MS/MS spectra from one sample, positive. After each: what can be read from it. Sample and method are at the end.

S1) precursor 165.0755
Big peaks, above 50% of base peak at m/z 69.0335 [C4H5O+ (C2H8O4 lost)].
Mid-size peaks, 15-50% at m/z 59.0494 [C3H7O+] 71.0491 [C4H7O+ (C2H6O4 lost)] 73.0283 [C3H5O2+ (C3H8O3 lost)] 87.0440 [C4H7O2+ (C2H6O3 lost)] 89.0232 97.0283 [C5H5O2+ (CH8O3 lost)] 101.0597 [C5H9O2+ (CH2O2 + H2O lost)] 103.0388 [C4H7O3+ (C2H6O2 lost)].
Small peaks, below 15% at m/z 61.0286 [C2H5O2+] 71.0128 73.0647 [C4H9O+ (C2H4O4 lost)] 83.0491 [C5H7O+ (CH6O4 lost)] 129.0545 [C6H9O3+ (2 H2O lost)].
Interpretation: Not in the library, but it fragments like 1,6-anhydro-b-glucose (OC1C2COC(O2)C(O)C1O) offset by +2.0157 = +H2. (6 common, 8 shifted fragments) Ion C6H13O5+, neutral C6H12O5. The link is tentative. RT 2.0 min.

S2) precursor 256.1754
Big peaks, above 50% of base peak at m/z 89.0595 [C4H9O2+] 113.9634 133.0856 [C6H13O3+].
Mid-size peaks, 15-50% at m/z 96.9608 128.9503 163.0746 197.9491 239.1475 [C10H23O6+ (NH3 lost)].
Small peaks, below 15% at m/z 72.9369 105.0332 [C7H5O+] 112.9661 114.9715 214.2158 215.0158.
Interpretation: Composition C10H26NO6+; not identified further. This ion alone may not settle the call. RT 2.0 min.

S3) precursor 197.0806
Big peaks, above 50% of base peak at m/z 137.0596 [C8H9O2+ (C2H4O2 lost)].
Mid-size peaks, 15-50% at m/z 73.0284 [C3H5O2+] 109.0647 [C7H9O+ (C3H4O3 lost)] 165.0546 [C9H9O3+ (CH4O lost)].
Small peaks, below 15% at m/z 79.0541 [C6H7+] 81.0698 [C6H9+] 82.0367 91.0542 [C7H7+] 113.9639 119.0492 [C8H7O+ (C2H6O3 lost)] 133.0283 138.0631 151.0388 [C8H7O3+ (C2H6O lost)] 197.0807 [C10H13O4+ (precursor)].
Interpretation: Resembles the [M+H]+ spectrum of 1-(2,4-dihydroxy-5-methylphenyl)-2-(4-methylphenoxy)ethanone (Cc1ccc(OCC(=O)c2cc(C)c(O)cc2O)cc1, m/z 273.1121); the precursor differs by -C6H4. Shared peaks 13, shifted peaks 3. Formula C10H12O4, [M+H]+. The formula is firmer than the structure. RT 2.1 min.

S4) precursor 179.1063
Big peaks, above 50% of base peak at m/z 73.0283 [C3H5O2+] 75.0260 118.0317.
Mid-size peaks, 15-50% at m/z 59.0493 [C3H7O+] 89.0596 91.0540 [C7H7+ (C4H8O2 lost)] 105.0335 [C7H5O+ (C4H10O lost)] 113.9634 119.0493 [C8H7O+ (C3H8O lost)] 137.9639 147.0441 150.0272 161.0958 [C11H13O+ (H2O lost)] 179.1060 [C11H15O2+ (precursor)].
Interpretation: C11H15O2+; most likely C11H14O2 as [M+H]+. No structure assigned. RT 2.2 min.

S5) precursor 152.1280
Big peaks, above 50% of base peak at m/z 59.0493 [C3H7O+ (C3H11NO2 lost)].
Mid-size peaks, 15-50% at m/z 73.0646 [C4H9O+ (C2H9NO2 lost)] 89.0595 [C4H9O2+ (C2H9NO lost)] 135.1012 [C6H15O3+ (NH3 lost)].
Small peaks, below 15% at m/z 60.0526 74.0679 93.0696 107.0853 111.9682 117.0907 [C6H13O2+ (H2O + NH3 lost)] 123.0438 125.0593 136.1043.
Interpretation: C6H18NO3+; most likely C6H14O3 as [M+NH4]+. No structure assigned. Class: Organooxygen compounds. RT 2.2 min.

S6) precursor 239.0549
Big peaks, above 50% of base peak at m/z 105.0334 [C7H5O+] 163.0752.
Mid-size peaks, 15-50% at m/z 59.0494 [C3H7O+].
Small peaks, below 15% at m/z 89.0595 91.0541 [C7H7+] 95.0492 [C6H7O+] 113.9631 119.0854 140.0471 140.9200 157.9452 181.0497 [C9H9O4+ (C2H2O2 lost)] 193.0494 [C10H9O4+ (CH2O2 lost)] 221.0844.
Interpretation: Ion formula probably C11H11O6+. RT 2.2 min.
Structure candidates for C11H10O6 [M+H]+, most likely first: 19% 2-(benzoyloxy)butanedioic acid, O=C(O)CC(OC(=O)c1ccccc1)C(=O)O; 81% not listed

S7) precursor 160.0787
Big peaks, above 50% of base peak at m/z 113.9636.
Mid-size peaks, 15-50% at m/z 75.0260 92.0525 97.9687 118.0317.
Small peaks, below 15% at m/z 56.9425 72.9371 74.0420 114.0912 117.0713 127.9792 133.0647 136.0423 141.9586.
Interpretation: Unassigned. RT 2.4 min.

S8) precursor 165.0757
Big peaks, above 50% of base peak at m/z 69.0335 [C4H5O+ (C2H8O4 lost)].
Mid-size peaks, 15-50% at m/z 59.0493 [C3H7O+] 71.0491 [C4H7O+ (C2H6O4 lost)] 73.0283 [C3H5O2+ (C3H8O3 lost)] 87.0440 [C4H7O2+ (C2H6O3 lost)] 89.0232 97.0283 [C5H5O2+ (CH8O3 lost)] 101.0596 [C5H9O2+ (CH2O2 + H2O lost)] 103.0388 [C4H7O3+ (C2H6O2 lost)].
Small peaks, below 15% at m/z 61.0286 [C2H5O2+] 73.0647 [C4H9O+ (C2H4O4 lost)] 75.0440 [C3H7O2+ (C3H6O3 lost)] 83.0490 [C5H7O+ (CH6O4 lost)] 129.0544 [C6H9O3+ (2 H2O lost)].
Interpretation: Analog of 1,6-anhydro-b-glucose (OC1C2COC(O2)C(O)C1O); mass difference +2.0157, +H2. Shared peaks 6, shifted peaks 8. Formula C6H12O5, [M+H]+. The scaffold is a hypothesis. RT 2.5 min.

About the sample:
Organisms in the study include: Aspergillaceae sp., Meruliaceae sp.
Acquired on: Q Exactive Plus
Preparation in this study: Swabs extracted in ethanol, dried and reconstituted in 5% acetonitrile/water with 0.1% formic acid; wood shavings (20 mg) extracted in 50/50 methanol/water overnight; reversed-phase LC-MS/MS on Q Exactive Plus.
Extract: 50/50 methanol/water
Material: unwetted wood shavings
Title: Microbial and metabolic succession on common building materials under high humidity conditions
Keywords: metabolomics, built environment, wood
